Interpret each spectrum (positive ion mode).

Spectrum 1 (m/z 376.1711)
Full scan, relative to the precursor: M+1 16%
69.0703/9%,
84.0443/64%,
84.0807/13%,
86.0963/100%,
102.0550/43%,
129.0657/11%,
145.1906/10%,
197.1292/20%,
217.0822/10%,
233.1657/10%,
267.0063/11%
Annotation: C15H26N3O8+; most likely C15H25N3O8 as [M+H]+. No structure assigned. Class: Polypeptides. Observed at 602 s. Collision energy 50.
Peak formulas, by exact mass: 217.0822 C8H13N2O5+ (loss of C7H13NO3); 197.1292 C10H17N2O2+ (loss of C5H9NO6); 129.0657 C5H9N2O2+; 102.0550 C4H8NO2+; 86.0963 C5H12N+; 84.0807 C5H10N+; 84.0443 C4H6NO+; 69.0703 C5H9+

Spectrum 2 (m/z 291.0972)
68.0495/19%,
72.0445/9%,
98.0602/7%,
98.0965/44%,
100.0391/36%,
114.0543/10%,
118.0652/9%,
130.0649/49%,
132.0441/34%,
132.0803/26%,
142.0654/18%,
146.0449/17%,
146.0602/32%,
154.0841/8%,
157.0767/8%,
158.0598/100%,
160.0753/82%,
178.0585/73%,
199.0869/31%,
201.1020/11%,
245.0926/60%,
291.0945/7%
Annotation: C14H15N2O5+; most likely C14H14N2O5 as [M+H]+. No structure assigned. Class: Carboxylic acids and derivatives. Observed at 602 s. Collision energy 50.
Peak formulas, by exact mass: 291.0945 precursor; 245.0926 C13H13N2O3+ (loss of CH2O2); 201.1020 C12H13N2O+ (loss of C2H2O4); 199.0869 C12H11N2O+ (loss of C2H4O4); 160.0753 C10H10NO+ (loss of C4H5NO4); 158.0598 C10H8NO+ (loss of C4H7NO4); 157.0767 C10H9N2+ (loss of C4H6O5); 146.0602 C9H8NO+ (loss of C5H7NO4); 146.0449 C5H8NO4+ (loss of C9H7NO); 142.0654 C10H8N+ (loss of C4H7NO5); 132.0803 C9H10N+ (loss of C5H5NO5); 132.0441 C8H6NO+ (loss of C6H9NO4); 130.0649 C9H8N+ (loss of C5H7NO5); 118.0652 C8H8N+ (loss of C6H7NO5); 114.0543 C5H8NO2+ (loss of C9H7NO3); 100.0391 C4H6NO2+ (loss of C10H9NO3); 98.0602 C5H8NO+ (loss of C9H7NO4); 72.0445 C3H6NO+; 68.0495 C4H6N+

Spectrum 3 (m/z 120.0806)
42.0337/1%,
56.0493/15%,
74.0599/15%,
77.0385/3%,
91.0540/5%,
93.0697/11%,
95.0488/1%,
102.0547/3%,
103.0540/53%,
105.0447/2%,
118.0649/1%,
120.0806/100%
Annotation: The ion is C8H10N+. May be an in-source fragment. Observed at 602 s. Collision energy 50.
Peak formulas, by exact mass: 120.0806 precursor; 103.0540 C8H7+ (loss of NH3); 93.0697 C7H9+ (loss of HCN); 91.0540 C7H7+ (loss of CH3N); 77.0385 C6H5+ (loss of C2H5N); 56.0493 C3H6N+ (loss of C5H4)

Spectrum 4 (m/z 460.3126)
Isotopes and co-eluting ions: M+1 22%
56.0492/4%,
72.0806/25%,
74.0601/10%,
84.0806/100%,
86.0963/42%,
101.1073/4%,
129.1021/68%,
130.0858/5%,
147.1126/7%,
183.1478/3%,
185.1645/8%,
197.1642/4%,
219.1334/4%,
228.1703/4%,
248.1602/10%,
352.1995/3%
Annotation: The ion is C21H42N5O6+. Observed at 602 s. Collision energy 50.
Peak formulas, by exact mass: 248.1602 C10H22N3O4+; 185.1645 C10H21N2O+; 147.1126 C6H15N2O2+; 130.0858 C6H12NO2+; 129.1021 C6H13N2O+; 86.0963 C5H12N+; 84.0806 C5H10N+; 74.0601 C3H8NO+; 72.0806 C4H10N+; 56.0492 C3H6N+

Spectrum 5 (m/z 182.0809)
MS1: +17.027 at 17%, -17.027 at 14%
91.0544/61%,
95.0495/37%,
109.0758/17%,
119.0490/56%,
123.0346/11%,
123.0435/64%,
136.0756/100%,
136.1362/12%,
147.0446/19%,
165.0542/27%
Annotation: [M+H]+, C9H11NO3, Oc1ccc(CC(N)C(=O)O)cc1, Tyrosine [level 2] Regioisomers cannot be ruled out by MS2. Compound class: Organic acids and derivatives / Carboxylic acids and derivatives. Observed at 602 s. Collision energy 50.
Peak formulas, by exact mass: 165.0542 C9H9O3+ (loss of NH3); 147.0446 C9H7O2+ (loss of H2O + NH3); 136.0756 C8H10NO+ (loss of CH2O2); 123.0435 C7H7O2+ (loss of C2H5NO); 119.0490 C8H7O+ (loss of CH5NO2); 95.0495 C6H7O+ (loss of C3H5NO2); 91.0544 C7H7+ (loss of C2H5NO3)

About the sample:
Species: Escherichia coli
MS platform: Thermo Orbitrap Exploris 240
Dose: 4x MIC
Material: culture supernatant
Strain: clinical isolate
Time: 2 h
Run details: timepoint: 2h; treatment: 4MIC CZA - 0MIC TGC
Dataset: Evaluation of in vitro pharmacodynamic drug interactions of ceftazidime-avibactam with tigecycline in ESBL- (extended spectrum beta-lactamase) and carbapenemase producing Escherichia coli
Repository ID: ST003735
